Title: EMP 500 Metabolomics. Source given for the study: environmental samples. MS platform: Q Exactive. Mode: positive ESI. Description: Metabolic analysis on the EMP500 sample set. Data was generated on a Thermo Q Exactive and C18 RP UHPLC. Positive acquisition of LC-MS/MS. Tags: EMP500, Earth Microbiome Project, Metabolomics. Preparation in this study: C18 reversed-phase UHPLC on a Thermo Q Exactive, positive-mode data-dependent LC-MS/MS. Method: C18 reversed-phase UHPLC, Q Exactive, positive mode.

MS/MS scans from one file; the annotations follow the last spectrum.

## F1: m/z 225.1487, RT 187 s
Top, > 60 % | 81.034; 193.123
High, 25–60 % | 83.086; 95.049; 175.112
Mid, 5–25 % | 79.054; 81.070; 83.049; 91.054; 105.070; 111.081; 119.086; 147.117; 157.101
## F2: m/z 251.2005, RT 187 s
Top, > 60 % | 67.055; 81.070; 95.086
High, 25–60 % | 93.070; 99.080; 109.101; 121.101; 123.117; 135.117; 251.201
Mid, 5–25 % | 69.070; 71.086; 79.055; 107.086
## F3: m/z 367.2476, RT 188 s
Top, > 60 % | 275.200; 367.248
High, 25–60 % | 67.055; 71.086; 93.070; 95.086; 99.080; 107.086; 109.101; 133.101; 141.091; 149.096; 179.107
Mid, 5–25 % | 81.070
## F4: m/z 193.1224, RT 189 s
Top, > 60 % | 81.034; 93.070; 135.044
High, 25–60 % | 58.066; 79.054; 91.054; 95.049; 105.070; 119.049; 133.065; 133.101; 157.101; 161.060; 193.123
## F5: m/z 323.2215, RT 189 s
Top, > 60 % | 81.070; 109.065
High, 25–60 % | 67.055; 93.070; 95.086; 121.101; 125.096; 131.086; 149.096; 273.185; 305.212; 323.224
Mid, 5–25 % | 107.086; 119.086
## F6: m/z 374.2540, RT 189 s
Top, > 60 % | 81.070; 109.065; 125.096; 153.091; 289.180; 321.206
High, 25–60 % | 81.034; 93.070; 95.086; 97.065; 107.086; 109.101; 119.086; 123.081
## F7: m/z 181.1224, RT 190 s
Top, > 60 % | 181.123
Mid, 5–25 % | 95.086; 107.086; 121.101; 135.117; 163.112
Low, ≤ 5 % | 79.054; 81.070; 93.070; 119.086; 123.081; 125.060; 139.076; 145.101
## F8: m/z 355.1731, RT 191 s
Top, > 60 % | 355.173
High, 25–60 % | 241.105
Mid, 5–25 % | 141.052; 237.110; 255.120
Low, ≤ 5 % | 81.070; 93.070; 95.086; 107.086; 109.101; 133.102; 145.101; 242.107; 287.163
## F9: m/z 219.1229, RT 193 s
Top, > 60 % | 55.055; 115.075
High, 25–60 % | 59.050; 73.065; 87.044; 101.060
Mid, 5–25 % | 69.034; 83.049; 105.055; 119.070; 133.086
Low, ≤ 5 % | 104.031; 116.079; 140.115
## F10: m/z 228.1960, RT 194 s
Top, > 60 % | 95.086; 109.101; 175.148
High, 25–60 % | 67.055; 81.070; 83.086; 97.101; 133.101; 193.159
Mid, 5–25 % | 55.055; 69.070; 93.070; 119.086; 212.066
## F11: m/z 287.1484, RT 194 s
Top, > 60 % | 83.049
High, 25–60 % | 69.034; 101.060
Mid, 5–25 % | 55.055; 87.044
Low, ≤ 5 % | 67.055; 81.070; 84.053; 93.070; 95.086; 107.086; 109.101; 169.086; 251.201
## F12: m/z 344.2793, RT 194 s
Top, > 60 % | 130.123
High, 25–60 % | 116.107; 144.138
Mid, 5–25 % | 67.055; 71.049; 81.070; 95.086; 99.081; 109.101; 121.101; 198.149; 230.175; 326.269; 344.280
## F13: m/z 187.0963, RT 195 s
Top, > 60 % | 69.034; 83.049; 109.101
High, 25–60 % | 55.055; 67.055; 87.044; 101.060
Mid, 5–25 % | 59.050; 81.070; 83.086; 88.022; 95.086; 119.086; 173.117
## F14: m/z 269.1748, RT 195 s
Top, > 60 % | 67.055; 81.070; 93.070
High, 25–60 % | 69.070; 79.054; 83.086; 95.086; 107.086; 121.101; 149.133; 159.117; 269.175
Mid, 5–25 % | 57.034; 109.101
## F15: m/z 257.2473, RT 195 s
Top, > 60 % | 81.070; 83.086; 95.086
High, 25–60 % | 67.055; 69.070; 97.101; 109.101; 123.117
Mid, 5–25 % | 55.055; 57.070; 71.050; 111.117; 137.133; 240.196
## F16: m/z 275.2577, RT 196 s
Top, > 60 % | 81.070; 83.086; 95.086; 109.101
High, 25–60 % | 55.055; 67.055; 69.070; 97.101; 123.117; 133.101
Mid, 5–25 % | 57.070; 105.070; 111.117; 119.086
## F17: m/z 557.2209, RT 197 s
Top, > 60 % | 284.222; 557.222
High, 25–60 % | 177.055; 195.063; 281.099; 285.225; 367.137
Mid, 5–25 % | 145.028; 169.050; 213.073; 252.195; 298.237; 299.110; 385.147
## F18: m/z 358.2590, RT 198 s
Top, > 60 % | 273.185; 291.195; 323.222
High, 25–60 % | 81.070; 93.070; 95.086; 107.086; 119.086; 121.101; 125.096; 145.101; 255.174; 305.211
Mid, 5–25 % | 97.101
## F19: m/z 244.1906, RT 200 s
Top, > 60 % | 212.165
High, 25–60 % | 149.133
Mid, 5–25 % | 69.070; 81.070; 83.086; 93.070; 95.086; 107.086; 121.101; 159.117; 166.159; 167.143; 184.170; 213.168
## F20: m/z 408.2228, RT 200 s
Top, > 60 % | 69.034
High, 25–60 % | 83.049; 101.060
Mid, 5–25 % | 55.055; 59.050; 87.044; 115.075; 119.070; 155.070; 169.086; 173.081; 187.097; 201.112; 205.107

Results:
F1 (225.1487): Ion formula C13H21O3+; adduct and structure open.
Fragment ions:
  79.054 = C6H7+
  81.034 = C5H5O+
  81.070 = C6H9+
  83.049 = C5H7O+
  83.086 = C6H11+
  91.054 = C7H7+
  95.049 = C6H7O+
  105.070 = C8H9+
  111.081 = C7H11O+
  119.086 = C9H11+
  147.117 = C11H15+ (C2H6O3 lost)
  157.101 = C12H13+ (CH8O3 lost)
  175.112 = C12H15O+ (CH6O2 lost)
  193.123 = C12H17O2+ (CH4O lost)
F2 (251.2005): Ion formula C16H27O2+; adduct and structure open. Likely class: Fatty Acyls.
Fragment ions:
  67.055 = C5H7+
  69.070 = C5H9+
  71.086 = C5H11+
  79.055 = C6H7+
  81.070 = C6H9+
  93.070 = C7H9+
  95.086 = C7H11+
  99.080 = C6H11O+
  107.086 = C8H11+
  109.101 = C8H13+
  121.101 = C9H13+
  123.117 = C9H15+
  135.117 = C10H15+
  251.201 = precursor
F3 (367.2476): Ion formula C21H35O5+; adduct and structure open.
Fragment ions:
  67.055 = C5H7+
  71.086 = C5H11+
  81.070 = C6H9+
  93.070 = C7H9+
  95.086 = C7H11+
  99.080 = C6H11O+
  107.086 = C8H11+
  109.101 = C8H13+
  133.101 = C10H13+
  141.091 = C8H13O2+
  149.096 = C10H13O+
  179.107 = C11H15O2+
  275.200 = C18H27O2+ (C3H8O3 lost)
  367.248 = precursor
F4 (193.1224): Ion formula C12H17O2+; adduct and structure open. Possibly formed in the source. Co-elutes with F1, which gives this ion as a fragment: possibly formed in the source.
Fragment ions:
  79.054 = C6H7+
  81.034 = C5H5O+
  91.054 = C7H7+
  93.070 = C7H9+
  95.049 = C6H7O+ (C6H10O lost)
  105.070 = C8H9+ (C4H8O2 lost)
  119.049 = C8H7O+ (C4H10O lost)
  133.065 = C9H9O+ (C3H8O lost)
  133.101 = C10H13+ (C2H4O2 lost)
  135.044 = C8H7O2+ (C4H10 lost)
  157.101 = C12H13+ (2 H2O lost)
  193.123 = precursor
F5 (323.2215): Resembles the [M+H-H2O]+ spectrum of FA 18:3;O2 (m/z 293.2111); the precursor differs by +CH2O. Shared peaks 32, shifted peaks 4. That gives C19H31O4+. The formula is firmer than the structure.
Fragment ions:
  67.055 = C5H7+
  81.070 = C6H9+
  93.070 = C7H9+
  95.086 = C7H11+
  107.086 = C8H11+
  109.065 = C7H9O+
  119.086 = C9H11+
  121.101 = C9H13+
  125.096 = C8H13O+
  131.086 = C10H11+
  149.096 = C10H13O+
  305.212 = C19H29O3+ (H2O lost)
  323.224 = precursor
F6 (374.2540): Likely formula C19H32O6 ([M+NH4]+, ion C19H36NO6+).
Fragment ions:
  81.034 = C5H5O+
  81.070 = C6H9+
  93.070 = C7H9+
  95.086 = C7H11+
  97.065 = C6H9O+
  107.086 = C8H11+
  109.065 = C7H9O+
  109.101 = C8H13+
  119.086 = C9H11+
  123.081 = C8H11O+
  125.096 = C8H13O+
  153.091 = C9H13O2+
  289.180 = C18H25O3+ (CH11NO3 lost)
  321.206 = C19H29O4+ (2 H2O + NH3 lost)
F7 (181.1224): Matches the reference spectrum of Dihydroactinidiolide. Formula C11H16O2, ion [M+H]+, structure CC12CCCC(C)(C)C1=CC(=O)O2. Belongs to Organoheterocyclic compounds > Benzofurans.
Fragment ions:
  79.054 = C6H7+
  81.070 = C6H9+
  93.070 = C7H9+ (C4H8O2 lost)
  95.086 = C7H11+ (C4H6O2 lost)
  107.086 = C8H11+ (C3H6O2 lost)
  119.086 = C9H11+ (C2H6O2 lost)
  121.101 = C9H13+ (C2H4O2 lost)
  123.081 = C8H11O+ (C3H6O lost)
  125.060 = C7H9O2+ (C4H8 lost)
  135.117 = C10H15+ (CH2O2 lost)
  139.076 = C8H11O2+ (C3H6 lost)
  145.101 = C11H13+ (2 H2O lost)
  163.112 = C11H15O+ (H2O lost)
  181.123 = precursor
F8 (355.1731): Likely formula C16H28O7 ([M+Na]+, ion C16H28NaO7+).
Fragment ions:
  81.070 = C6H9+
  93.070 = C7H9+
  95.086 = C7H11+
  107.086 = C8H11+
  133.102 = C10H13+
  141.052 = C5H10NaO3+
  145.101 = C11H13+
  237.110 = C11H18NaO4+
  241.105 = C10H18NaO5+
  255.120 = C11H20NaO5+
  355.173 = precursor
F9 (219.1229): Likely formula C10H18O5 ([M+H]+, ion C10H19O5+).
Chance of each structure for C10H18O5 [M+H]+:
  3-(3-hydroxypentanoyloxy)pentanoic acid, CCC(O)CC(=O)OC(CC)CC(=O)O, p=4%
  methyl 3-(3-hydroxybutanoyloxy)pentanoate, CCC(CC(=O)OC)OC(=O)CC(C)O, p=4%
  3-(3-hydroxyhexanoyloxy)butanoic acid, CCCC(O)CC(=O)OC(C)CC(=O)O, p=4%
  something else, p=88%
Fragment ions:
  55.055 = C4H7+
  59.050 = C3H7O+
  69.034 = C4H5O+
  73.065 = C4H9O+
  83.049 = C5H7O+
  87.044 = C4H7O2+
  101.060 = C5H9O2+
  105.055 = C4H9O3+
  115.075 = C6H11O2+
  119.070 = C5H11O3+
  133.086 = C6H13O3+ (C4H6O2 lost)
F10 (228.1960): Ion formula C13H26NO2+; adduct and structure open. Likely class: Fatty Acyls.
Fragment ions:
  55.055 = C4H7+
  67.055 = C5H7+
  69.070 = C5H9+
  81.070 = C6H9+
  83.086 = C6H11+
  93.070 = C7H9+
  95.086 = C7H11+
  97.101 = C7H13+
  109.101 = C8H13+
  119.086 = C9H11+
  133.101 = C10H13+ (C3H13NO2 lost)
  175.148 = C13H19+ (2 H2O + NH3 lost)
  193.159 = C13H21O+ (H2O + NH3 lost)
F11 (287.1484): Ion formula C14H23O6+; adduct and structure open.
Fragment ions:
  55.055 = C4H7+
  69.034 = C4H5O+
  83.049 = C5H7O+
  87.044 = C4H7O2+
  101.060 = C5H9O2+
  169.086 = C9H13O3+
F12 (344.2793): Ion formula C19H38NO4+; adduct and structure open.
Fragment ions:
  67.055 = C5H7+
  71.049 = C4H7O+
  81.070 = C6H9+
  95.086 = C7H11+
  99.081 = C6H11O+
  109.101 = C8H13+
  116.107 = C6H14NO+
  121.101 = C9H13+
  130.123 = C7H16NO+
  144.138 = C8H18NO+
  198.149 = C11H20NO2+
  230.175 = C12H24NO3+
  326.269 = C19H36NO3+ (H2O lost)
  344.280 = precursor
F13 (187.0963): Ion formula C9H15O4+; adduct and structure open.
Fragment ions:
  55.055 = C4H7+
  59.050 = C3H7O+
  67.055 = C5H7+
  69.034 = C4H5O+
  81.070 = C6H9+
  83.049 = C5H7O+
  83.086 = C6H11+
  87.044 = C4H7O2+
  95.086 = C7H11+ (C2H4O4 lost)
  101.060 = C5H9O2+ (C4H6O2 lost)
  109.101 = C8H13+ (CH2O4 lost)
F14 (269.1748): Ion formula C15H25O4+; adduct and structure open.
Fragment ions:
  57.034 = C3H5O+
  67.055 = C5H7+
  69.070 = C5H9+
  79.054 = C6H7+
  81.070 = C6H9+
  83.086 = C6H11+
  93.070 = C7H9+
  95.086 = C7H11+
  107.086 = C8H11+
  109.101 = C8H13+
  121.101 = C9H13+
  149.133 = C11H17+
  159.117 = C12H15+
  269.175 = precursor
F15 (257.2473): Level 3: related to FA 16:1, with +H2 (+2.0157 Da). (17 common, 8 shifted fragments) So [M+H]+ of C16H32O2. Suggests two more hydrogens (a reduced form). The scaffold is a hypothesis.
Fragment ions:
  55.055 = C4H7+
  57.070 = C4H9+
  67.055 = C5H7+
  69.070 = C5H9+
  71.050 = C4H7O+
  81.070 = C6H9+
  83.086 = C6H11+
  95.086 = C7H11+
  97.101 = C7H13+
  109.101 = C8H13+
  111.117 = C8H15+
  123.117 = C9H15+
  137.133 = C10H17+
F16 (275.2577): Likely formula C16H34O3 ([M+H]+, ion C16H35O3+).
Fragment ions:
  55.055 = C4H7+
  57.070 = C4H9+
  67.055 = C5H7+
  69.070 = C5H9+
  81.070 = C6H9+
  83.086 = C6H11+
  95.086 = C7H11+
  97.101 = C7H13+
  109.101 = C8H13+
  111.117 = C8H15+
  123.117 = C9H15+
F17 (557.2209): Unknown.
F18 (358.2590): Likely formula C19H32O5 ([M+NH4]+, ion C19H36NO5+). Likely class: Fatty Acyls.
Fragment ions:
  81.070 = C6H9+
  93.070 = C7H9+
  95.086 = C7H11+
  97.101 = C7H13+
  107.086 = C8H11+
  119.086 = C9H11+
  121.101 = C9H13+
  125.096 = C8H13O+
  145.101 = C11H13+
  255.174 = C18H23O+
  273.185 = C18H25O2+ (CH11NO3 lost)
  291.195 = C18H27O3+ (CH9NO2 lost)
  305.211 = C19H29O3+ (2 H2O + NH3 lost)
  323.222 = C19H31O4+ (H2O + NH3 lost)
F19 (244.1906): Likely formula C13H25NO3 ([M+H]+, ion C13H26NO3+). Likely class: Fatty Acyls.
Fragment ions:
  69.070 = C5H9+
  81.070 = C6H9+
  83.086 = C6H11+
  93.070 = C7H9+
  95.086 = C7H11+
  107.086 = C8H11+
  121.101 = C9H13+
  149.133 = C11H17+ (C2H9NO3 lost)
  159.117 = C12H15+ (CH11NO3 lost)
  166.159 = C11H20N+ (C2H6O3 lost)
  167.143 = C11H19O+ (C2H7NO2 lost)
  184.170 = C11H22NO+ (C2H4O2 lost)
  212.165 = C12H22NO2+ (CH4O lost)
F20 (408.2228): Likely formula C18H30O9 ([M+NH4]+, ion C18H34NO9+). Likely class: Carboxylic acids and derivatives.
Fragment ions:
  55.055 = C4H7+
  59.050 = C3H7O+
  69.034 = C4H5O+
  83.049 = C5H7O+
  87.044 = C4H7O2+
  101.060 = C5H9O2+
  115.075 = C6H11O2+
  119.070 = C5H11O3+
  155.070 = C8H11O3+
  169.086 = C9H13O3+
  173.081 = C8H13O4+
  187.097 = C9H15O4+
  201.112 = C10H17O4+
  205.107 = C9H17O5+
